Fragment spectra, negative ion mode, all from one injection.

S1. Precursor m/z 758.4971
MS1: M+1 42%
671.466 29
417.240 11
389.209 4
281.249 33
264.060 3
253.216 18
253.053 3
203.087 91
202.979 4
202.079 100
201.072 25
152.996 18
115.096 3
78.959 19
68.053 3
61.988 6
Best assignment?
Fragments are those of a phosphatidylserine. Mass fits PS 16:1_18:1, C40H74NO10P, as [M-H]-. It comes off at 43 s. Energy setting: 40.
Peak assignments: 671.466 C37H68O8P- (loss of C3H5NO2) | 281.249 C18H33O2- | 152.996 C3H6O5P- | 78.959 O3P-

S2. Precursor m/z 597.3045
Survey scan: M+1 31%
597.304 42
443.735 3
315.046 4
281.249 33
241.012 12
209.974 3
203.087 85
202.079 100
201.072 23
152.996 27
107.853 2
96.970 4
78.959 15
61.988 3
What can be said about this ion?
Lipid: LPI 18:1 (C27H51O12P, [M-H]-). It comes off at 47 s. Energy setting: 40.
Peak assignments: 597.304 C27H50O12P- (precursor) | 281.249 C18H33O2- | 241.012 C6H10O8P- | 152.996 C3H6O5P- | 78.959 O3P-

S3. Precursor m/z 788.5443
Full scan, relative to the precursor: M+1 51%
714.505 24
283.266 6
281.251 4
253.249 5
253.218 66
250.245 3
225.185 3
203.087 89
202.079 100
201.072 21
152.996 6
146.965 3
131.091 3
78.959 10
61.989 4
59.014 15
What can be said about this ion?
PC 16:1_16:1, C40H76NO8P, [M+CH3COO]-; phosphatidylcholine by its class-specific fragments. Double-bond positions are not determined. It comes off at 46 s. Energy setting: 40.
Peak assignments: 253.218 C16H29O2- | 152.996 C3H6O5P- | 78.959 O3P- | 59.014 C2H3O2-

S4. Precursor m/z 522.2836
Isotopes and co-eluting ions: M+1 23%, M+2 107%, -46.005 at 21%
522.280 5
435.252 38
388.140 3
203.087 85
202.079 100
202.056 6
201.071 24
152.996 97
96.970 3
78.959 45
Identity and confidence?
The ion is C24H45NO9P-. Class: Glycerophospholipids. Estimated probability 1.00. It comes off at 46 s. Energy setting: 40.
Peak assignments: 522.280 C24H45NO9P- (precursor) | 435.252 C21H40O7P- (loss of C3H5NO2) | 152.996 C3H6O5P- | 78.959 O3P-

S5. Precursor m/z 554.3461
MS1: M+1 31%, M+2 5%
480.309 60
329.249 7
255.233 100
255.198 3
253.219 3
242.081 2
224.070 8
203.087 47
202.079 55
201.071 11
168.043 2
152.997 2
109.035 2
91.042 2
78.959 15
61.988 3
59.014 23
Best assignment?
The ion is C26H53NO9P-. Estimated probability 1.00. It comes off at 45 s. Energy setting: 40.
Peak assignments: 480.309 C23H47NO7P- (loss of C3H6O2) | 255.233 C16H31O2- | 224.070 C7H15NO5P- | 78.959 O3P- | 59.014 C2H3O2-

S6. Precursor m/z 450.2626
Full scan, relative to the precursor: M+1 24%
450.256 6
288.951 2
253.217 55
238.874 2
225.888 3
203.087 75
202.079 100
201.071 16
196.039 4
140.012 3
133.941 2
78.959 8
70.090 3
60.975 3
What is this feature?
Fragments are those of a lysophosphatidylethanolamine. Mass fits LPE 16:1, C21H42NO7P, as [M-H]-. It comes off at 46 s. Energy setting: 40.
Peak assignments: 253.217 C16H29O2- (loss of C5H12NO5P) | 196.039 C5H11NO5P- | 78.959 O3P-

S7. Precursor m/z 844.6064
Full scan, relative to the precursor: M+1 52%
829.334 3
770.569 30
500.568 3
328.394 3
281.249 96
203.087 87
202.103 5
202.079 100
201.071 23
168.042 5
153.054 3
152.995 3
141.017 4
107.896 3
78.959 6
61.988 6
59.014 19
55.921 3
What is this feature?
Head-group and chain ions give phosphatidylcholine: PC 18:1_18:1, C44H84NO8P, [M+CH3COO]-. It comes off at 42 s. Energy setting: 40.
Peak assignments: 770.569 C43H81NO8P- (loss of C3H6O2) | 281.249 C18H33O2- | 168.042 C4H11NO4P- | 78.959 O3P- | 59.014 C2H3O2-

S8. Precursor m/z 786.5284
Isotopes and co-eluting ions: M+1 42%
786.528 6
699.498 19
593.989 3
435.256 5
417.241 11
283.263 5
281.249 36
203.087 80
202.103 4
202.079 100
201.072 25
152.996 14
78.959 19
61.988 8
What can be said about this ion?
Fragments are those of a phosphatidylserine. Mass fits PS 18:1_18:1, C42H78NO10P, as [M-H]-. It comes off at 42 s. Energy setting: 40.
Peak assignments: 786.528 C42H77NO10P- (precursor) | 699.498 C39H72O8P- (loss of C3H5NO2) | 417.241 C21H38O6P- | 281.249 C18H33O2- | 152.996 C3H6O5P- | 78.959 O3P-

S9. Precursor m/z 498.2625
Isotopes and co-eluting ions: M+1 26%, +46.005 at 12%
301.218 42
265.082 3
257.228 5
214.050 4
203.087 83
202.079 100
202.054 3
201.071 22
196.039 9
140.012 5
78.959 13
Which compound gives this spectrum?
[M-H]- of LPE 20:5, C25H42NO7P (rule-based lipid annotation). It comes off at 45 s. Energy setting: 40.
Peak assignments: 301.218 C20H29O2- (loss of C5H12NO5P) | 257.228 C19H29- | 214.050 C5H13NO6P- | 196.039 C5H11NO5P- | 140.012 C2H7NO4P- | 78.959 O3P-

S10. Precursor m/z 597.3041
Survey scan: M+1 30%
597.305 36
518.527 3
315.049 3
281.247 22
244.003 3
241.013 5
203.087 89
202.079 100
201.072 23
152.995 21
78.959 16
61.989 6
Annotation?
LPI 18:1, C27H51O12P, [M-H]-; lysophosphatidylinositol by its class-specific fragments. It comes off at 42 s. Energy setting: 40.
Peak assignments: 597.305 C27H50O12P- (precursor) | 241.013 C6H10O8P- | 152.995 C3H6O5P- | 78.959 O3P-

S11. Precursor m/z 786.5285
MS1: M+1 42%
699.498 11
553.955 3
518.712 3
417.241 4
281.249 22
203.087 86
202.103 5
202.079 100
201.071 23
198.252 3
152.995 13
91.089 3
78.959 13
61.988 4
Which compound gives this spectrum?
Level 3: PS 18:1_18:1 | C42H78NO10P | [M-H]-. It comes off at 47 s. Energy setting: 40.
Peak assignments: 699.498 C39H72O8P- (loss of C3H5NO2) | 281.249 C18H33O2- | 152.995 C3H6O5P- | 78.959 O3P-

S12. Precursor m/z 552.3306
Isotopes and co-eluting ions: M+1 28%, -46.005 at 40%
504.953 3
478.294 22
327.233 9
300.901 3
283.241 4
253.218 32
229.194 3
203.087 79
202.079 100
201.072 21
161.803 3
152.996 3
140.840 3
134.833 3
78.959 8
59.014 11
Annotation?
Best ion formula, uncertain: C26H51NO9P-. Estimated probability 0.78. It comes off at 49 s. Energy setting: 40.
Peak assignments: 478.294 C23H45NO7P- (loss of C3H6O2) | 253.218 C16H29O2- | 78.959 O3P- | 59.014 C2H3O2-

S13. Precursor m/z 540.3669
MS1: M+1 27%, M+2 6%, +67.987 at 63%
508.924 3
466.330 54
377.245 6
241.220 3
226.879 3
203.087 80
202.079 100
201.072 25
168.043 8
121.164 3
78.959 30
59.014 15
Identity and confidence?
Formula only (level 4): C25H54NO6P, [M+HCOO]-. It comes off at 44 s. Energy setting: 40.
Peak assignments: 466.330 C23H49NO6P- (loss of C3H6O2) | 168.043 C4H11NO4P- | 78.959 O3P- | 59.014 C2H3O2-

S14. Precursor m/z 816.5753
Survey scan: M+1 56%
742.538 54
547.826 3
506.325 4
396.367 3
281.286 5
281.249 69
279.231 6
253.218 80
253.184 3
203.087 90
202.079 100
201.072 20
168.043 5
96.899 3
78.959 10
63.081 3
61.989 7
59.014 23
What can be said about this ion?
phosphatidylcholine; PC 16:1_18:1; C42H80NO8P; [M+CH3COO]-. It comes off at 45 s. Energy setting: 40.
Peak assignments: 742.538 C41H77NO8P- (loss of C3H6O2) | 281.286 C19H37O- | 281.249 C18H33O2- | 253.218 C16H29O2- | 168.043 C4H11NO4P- | 78.959 O3P- | 59.014 C2H3O2-

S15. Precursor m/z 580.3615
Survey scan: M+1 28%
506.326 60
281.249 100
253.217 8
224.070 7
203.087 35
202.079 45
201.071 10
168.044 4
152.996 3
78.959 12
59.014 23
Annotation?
The ion is C28H55NO9P-. Estimated probability 0.99. It comes off at 42 s. Energy setting: 40.
Peak assignments: 506.326 C25H49NO7P- (loss of C3H6O2) | 281.249 C18H33O2- | 253.217 C16H29O2- | 224.070 C7H15NO5P- | 168.044 C4H11NO4P- | 78.959 O3P- | 59.014 C2H3O2-

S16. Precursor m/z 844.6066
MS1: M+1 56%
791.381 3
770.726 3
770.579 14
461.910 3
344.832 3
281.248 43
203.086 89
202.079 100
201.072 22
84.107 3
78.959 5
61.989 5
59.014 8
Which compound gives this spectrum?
[M+CH3COO]- of PC 36:2, C44H84NO8P. Estimated probability 0.94. It comes off at 47 s. Energy setting: 40.
Peak assignments: 281.248 C18H33O2- | 78.959 O3P- | 59.014 C2H3O2-

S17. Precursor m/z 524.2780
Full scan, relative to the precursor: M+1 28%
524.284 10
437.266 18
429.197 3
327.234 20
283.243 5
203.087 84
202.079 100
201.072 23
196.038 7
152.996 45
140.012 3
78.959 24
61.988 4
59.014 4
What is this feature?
[M-H]- of LPE 22:6, C27H44NO7P (rule-based lipid annotation). It comes off at 48 s. Energy setting: 40.
Peak assignments: 524.284 C27H43NO7P- (precursor) | 327.234 C22H31O2- (loss of C5H12NO5P) | 283.243 C21H31- | 196.038 C5H11NO5P- | 152.996 C3H6O5P- | 78.959 O3P-

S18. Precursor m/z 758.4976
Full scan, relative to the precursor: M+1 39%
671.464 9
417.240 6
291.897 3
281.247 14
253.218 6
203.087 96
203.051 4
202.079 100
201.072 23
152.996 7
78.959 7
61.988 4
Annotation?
[M-H]- of PS 34:2, C40H74NO10P. Estimated probability 0.92. It comes off at 49 s. Energy setting: 40.
Peak assignments: 671.464 C37H68O8P- (loss of C3H5NO2) | 253.218 C16H29O2- | 152.996 C3H6O5P- | 78.959 O3P-

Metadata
Mass spectrometer: Thermo Orbitrap Exploris 120
Preparation in this study: Cells extracted with cold 80% methanol, sonicated, dried and reconstituted. HILIC (Z-HILIC) LC with Orbitrap Exploris 120, negative ESI, full scan m/z 70-1050 at 120000 resolution, data-dependent MS2.
Run type: pooled QC
This injection: chromatography: HILIC; Atlantis Premier BEH Z-HILIC Column (2.1 × 100 mm, 1.7 μm); material: Tumor cells
Dataset: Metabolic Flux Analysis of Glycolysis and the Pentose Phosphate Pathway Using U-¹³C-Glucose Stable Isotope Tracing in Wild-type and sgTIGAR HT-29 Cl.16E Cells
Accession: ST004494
